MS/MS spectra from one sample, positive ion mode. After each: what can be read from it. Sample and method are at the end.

Spectrum(spectrumId=1, z="1+", precMz=309.2260, MZ=[59.049,89.059,101.059,73.028,117.091,151.096,71.085,87.044,242.175,85.101,57.070,57.033,133.085,281.054,299.064], intensity=[100,31,24,18,17,15,9,9,8,8,7,7,7,5,4], ion=["C3H7O+","C4H9O2+","C5H9O2+","C3H5O2+","C6H13O2+ (loss of C9H20O4)","C6H15O4+ (loss of C9H18O2)","C5H11+","C4H7O2+","","C6H13+","C4H9+","C3H5O+","C6H13O3+ (loss of C9H20O3)","",""])
Ion C15H33O6+, likely [M+H]+ of C15H32O6; structure open. Estimated probability 0.98. Elutes at 6.6 min.

Spectrum(spectrumId=2, z="1+", precMz=368.2629, MZ=[101.059,59.049,87.044,73.028,340.923,117.091,57.070], intensity=[100,26,25,15,6,5,5], ion=["C5H9O2+","C3H7O+","C4H7O2+","C3H5O2+","","C6H13O2+","C4H9+"])
Ion C17H38NO7+, likely [M+NH4]+ of C17H34O7; structure open. Estimated probability 0.93. Elutes at 6.6 min.

Spectrum(spectrumId=3, z="1+", precMz=309.2261, MZ=[59.049,101.059,89.059,117.091,73.028,151.096,87.044,57.033,57.070,85.101,71.085,242.175,133.086,281.053], intensity=[100,25,23,18,18,12,11,8,7,7,7,6,6,6], ion=["C3H7O+","C5H9O2+","C4H9O2+","C6H13O2+ (loss of C9H20O4)","C3H5O2+","C6H15O4+ (loss of C9H18O2)","C4H7O2+","C3H5O+","C4H9+","C6H13+","C5H11+","","C6H13O3+ (loss of C9H20O3)",""])
Ion C15H33O6+, likely [M+H]+ of C15H32O6; structure open. Class: Organooxygen compounds. Estimated probability 0.96. Elutes at 6.6 min.

Spectrum(spectrumId=4, z="1+", precMz=309.2259, MZ=[59.049,89.059,101.059,117.091,73.028,151.096,87.044,57.070,57.033,242.174,133.086,281.053,85.101,71.085], intensity=[100,26,25,18,16,13,8,7,7,6,6,6,6,5], ion=["C3H7O+","C4H9O2+","C5H9O2+","C6H13O2+ (loss of C9H20O4)","C3H5O2+","C6H15O4+ (loss of C9H18O2)","C4H7O2+","C4H9+","C3H5O+","","C6H13O3+ (loss of C9H20O3)","","C6H13+","C5H11+"])
Ion C15H33O6+, likely [M+H]+ of C15H32O6; structure open. Class: Organooxygen compounds. Estimated probability 0.95. Elutes at 6.6 min.

Spectrum(spectrumId=5, z="1+", precMz=309.2263, MZ=[59.049,101.059,89.059,73.028,117.091,151.096,57.033,87.044,85.101,281.054,57.070,71.085,133.085,242.175], intensity=[100,22,19,15,15,11,8,7,6,6,6,5,5,4], ion=["C3H7O+","C5H9O2+","C4H9O2+","C3H5O2+","C6H13O2+ (loss of C9H20O4)","C6H15O4+ (loss of C9H18O2)","C3H5O+","C4H7O2+","C6H13+","","C4H9+","C5H11+","C6H13O3+ (loss of C9H20O3)",""])
Ion C15H33O6+, likely [M+H]+ of C15H32O6; structure open. Class: Organooxygen compounds. Estimated probability 0.97. Elutes at 6.6 min.

Spectrum(spectrumId=6, z="1+", precMz=163.1110, MZ=[45.033,105.069,89.059,116.070,122.096,57.070,55.054,101.096,107.070,135.945,163.111,73.065,59.049,153.955,118.966,73.028,83.085,117.074,43.018], intensity=[100,42,40,36,34,33,15,13,12,9,9,8,8,6,6,5,5,5,5], ion=["C2H5O+ (loss of C9H10)","C8H9+ (loss of C3H6O)","","","","C4H9+ (loss of C7H6O)","C4H7+ (loss of C7H8O)","","","","C11H15O+ (precursor)","C4H9O+ (loss of C7H6)","C3H7O+ (loss of C8H8)","","","","C6H11+ (loss of C5H4O)","","C2H3O+ (loss of C9H12)"])
The ion is C11H15O+. Estimated probability 0.99. Elutes at 6.6 min.

Spectrum(spectrumId=7, z="1+", precMz=225.1477, MZ=[73.065,207.137,209.128,59.049,131.106,73.028,57.070,219.984,225.147,137.096,158.080,71.049,202.092,220.980,127.075,207.101,99.044,99.080,74.068,57.033,107.085,149.095,109.101,123.080,165.090,95.085,123.117,121.101], intensity=[100,30,25,22,17,13,13,13,12,11,10,9,9,8,8,8,8,8,7,7,7,7,7,6,6,6,5,5], ion=["C4H9O+ (loss of C9H12O2)","C13H19O2+ (loss of H2O)","","C3H7O+ (loss of C10H14O2)","C7H15O2+ (loss of C6H6O)","C3H5O2+ (loss of C10H16O)","C4H9+ (loss of C9H12O3)","","C13H21O3+ (precursor)","C9H13O+ (loss of C4H8O2)","","C4H7O+ (loss of C9H14O2)","","","C7H11O2+ (loss of C6H10O)","","C5H7O2+ (loss of C8H14O)","C6H11O+ (loss of C7H10O2)","","C3H5O+ (loss of C10H16O2)","C8H11+ (loss of C5H10O3)","C10H13O+ (loss of C3H8O2)","C8H13+ (loss of C5H8O3)","C8H11O+ (loss of C5H10O2)","C10H13O2+ (loss of C3H8O)","C7H11+ (loss of C6H10O3)","C9H15+ (loss of C4H6O3)","C9H13+ (loss of C4H8O3)"])
The ion is C13H21O3+. Estimated probability 1.00. Elutes at 6.6 min.

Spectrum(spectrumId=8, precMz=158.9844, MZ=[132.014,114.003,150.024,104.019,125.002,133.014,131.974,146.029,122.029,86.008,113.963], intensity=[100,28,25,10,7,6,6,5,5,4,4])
No annotation. Elutes at 6.7 min.

Spectrum(spectrumId=9, z="1+", precMz=225.1477, MZ=[73.065,207.137,59.049,209.128,131.106,73.028,225.147,99.044,57.070,158.081,137.096,149.096,219.984,71.049,207.101,220.981,202.092,123.080,74.068,109.101,57.033,119.085,117.091,95.085,207.158,147.116,127.075,165.090], intensity=[100,26,26,20,18,12,12,11,11,11,10,9,9,8,7,7,7,6,6,6,6,6,5,5,5,5,5,5], ion=["C4H9O+ (loss of C9H12O2)","C13H19O2+ (loss of H2O)","C3H7O+ (loss of C10H14O2)","","C7H15O2+ (loss of C6H6O)","C3H5O2+ (loss of C10H16O)","C13H21O3+ (precursor)","C5H7O2+ (loss of C8H14O)","C4H9+ (loss of C9H12O3)","","C9H13O+ (loss of C4H8O2)","C10H13O+ (loss of C3H8O2)","","C4H7O+ (loss of C9H14O2)","","","","C8H11O+ (loss of C5H10O2)","","C8H13+ (loss of C5H8O3)","C3H5O+ (loss of C10H16O2)","C9H11+ (loss of C4H10O3)","C6H13O2+ (loss of C7H8O)","C7H11+ (loss of C6H10O3)","","C11H15+ (loss of C2H6O3)","C7H11O2+ (loss of C6H10O)","C10H13O2+ (loss of C3H8O)"])
The ion is C13H21O3+. Estimated probability 1.00. Elutes at 6.7 min.

Spectrum(spectrumId=10, z="1+", precMz=267.1583, MZ=[73.028,89.059,98.984,133.085,195.122,220.980,249.097,59.049,249.148,87.044,267.158,221.103,189.127,207.137,244.139,262.150,110.071,123.080,99.080,57.070,71.049,203.143], intensity=[100,45,22,22,21,16,11,10,8,7,6,6,6,5,5,5,5,5,4,4,4,4], ion=["C3H5O2+ (loss of C12H18O2)","","","","","","","C3H7O+","C15H21O3+ (loss of H2O)","C4H7O2+ (loss of C11H16O2)","C15H23O4+ (precursor)","","C13H17O+ (loss of C2H6O3)","C13H19O2+ (loss of C2H4O2)","","","","C8H11O+ (loss of C7H12O3)","C6H11O+ (loss of C9H12O3)","C4H9+","C4H7O+ (loss of C11H16O3)","C14H19O+ (loss of CH2O2 + H2O)"])
Ion C15H23O4+, likely [M+H]+ of C15H22O4; structure open. Estimated probability 0.93. Elutes at 6.7 min.

Spectrum(spectrumId=11, z="1+", precMz=382.2425, MZ=[87.044,59.049,101.059], intensity=[100,14,11], ion=["C4H7O2+","C3H7O+","C5H9O2+"])
The ion is C17H36NO8+. Estimated probability 0.97. Elutes at 6.7 min.

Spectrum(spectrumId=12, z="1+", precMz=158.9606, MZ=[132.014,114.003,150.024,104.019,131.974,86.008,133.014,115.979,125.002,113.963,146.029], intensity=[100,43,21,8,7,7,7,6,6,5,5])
Unknown. Elutes at 6.7 min.

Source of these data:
Sample origin: Archangium primigenium
Acquired on: Orbitrap Fusion
Method: Orbitrap Fusion
Study: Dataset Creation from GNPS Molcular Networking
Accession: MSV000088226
